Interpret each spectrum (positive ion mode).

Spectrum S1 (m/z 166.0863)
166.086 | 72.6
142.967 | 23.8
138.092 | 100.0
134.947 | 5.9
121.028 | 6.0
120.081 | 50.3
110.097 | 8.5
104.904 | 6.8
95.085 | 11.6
Ion formula C9H12NO2+; adduct and structure open. Estimated probability 1.00. It comes off at 108 s.
Peak assignments: 166.086 = C9H12NO2+ (precursor) | 138.092 = C8H12NO+ (CO lost) | 121.028 = C7H5O2+ (C2H7N lost) | 120.081 = C8H10N+ (CH2O2 lost) | 110.097 = C7H12N+ (C2O2 lost) | 95.085 = C7H11+ (C2HNO2 lost)

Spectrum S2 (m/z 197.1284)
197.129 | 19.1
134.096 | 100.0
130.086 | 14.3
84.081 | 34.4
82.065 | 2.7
Ion formula C10H17N2O2+; adduct and structure open. Likely class: Carboxylic acids and derivatives. Estimated probability 1.00. It comes off at 113 s.
Peak assignments: 197.129 = C10H17N2O2+ (precursor) | 134.096 = C9H12N+ (CH5NO2 lost) | 130.086 = C6H12NO2+ (C4H5N lost) | 84.081 = C5H10N+

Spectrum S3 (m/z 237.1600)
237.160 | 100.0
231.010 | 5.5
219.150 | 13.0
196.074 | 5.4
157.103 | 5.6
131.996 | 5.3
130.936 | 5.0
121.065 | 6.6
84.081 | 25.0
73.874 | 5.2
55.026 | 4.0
Ion formula C13H21N2O2+; adduct and structure open. Estimated probability 0.93. It comes off at 128 s.
Peak assignments: 237.160 = C13H21N2O2+ (precursor) | 219.150 = C13H19N2O+ (H2O lost) | 121.065 = C8H9O+ | 84.081 = C5H10N+

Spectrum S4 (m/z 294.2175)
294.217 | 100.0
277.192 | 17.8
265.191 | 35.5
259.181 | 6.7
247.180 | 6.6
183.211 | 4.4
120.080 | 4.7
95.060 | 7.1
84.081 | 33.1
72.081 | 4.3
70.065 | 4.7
Best ion formula, uncertain: C16H28N3O2+. Estimated probability 0.73. It comes off at 130 s.
Peak assignments: 294.217 = C16H28N3O2+ (precursor) | 277.192 = C16H25N2O2+ (NH3 lost) | 265.191 = C15H25N2O2+ (CH3N lost) | 259.181 = C16H23N2O+ (H2O + NH3 lost) | 247.180 = C15H23N2O+ (CH5NO lost) | 183.211 = C13H27+ | 95.060 = C5H7N2+ | 84.081 = C5H10N+ | 72.081 = C4H10N+ | 70.065 = C4H8N+

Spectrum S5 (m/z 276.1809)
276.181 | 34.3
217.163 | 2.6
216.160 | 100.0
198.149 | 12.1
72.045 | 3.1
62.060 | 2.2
Ion C13H26NO5+, likely [M+H]+ of C13H25NO5; structure open. Estimated probability 0.96. It comes off at 135 s.
Peak assignments: 276.181 = C13H26NO5+ (precursor) | 216.160 = C11H22NO3+ (C2H4O2 lost) | 198.149 = C11H20NO2+ (C2H6O3 lost)

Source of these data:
Source: Mus musculus
Mass spectrometer: Q Exactive
Time: day 62
Material: feces
Method: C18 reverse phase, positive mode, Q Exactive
Social defeat: SD
Treatment: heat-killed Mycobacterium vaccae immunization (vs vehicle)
Latitude and longitude as deposited: 40.10 N, 107.25 W
Setting: chronic disruption of rhythms
Strain: C57BL/6N
Data set: ONR Primary - Stool
Keywords: GNPS, stool, sleep, metabolomics
MassIVE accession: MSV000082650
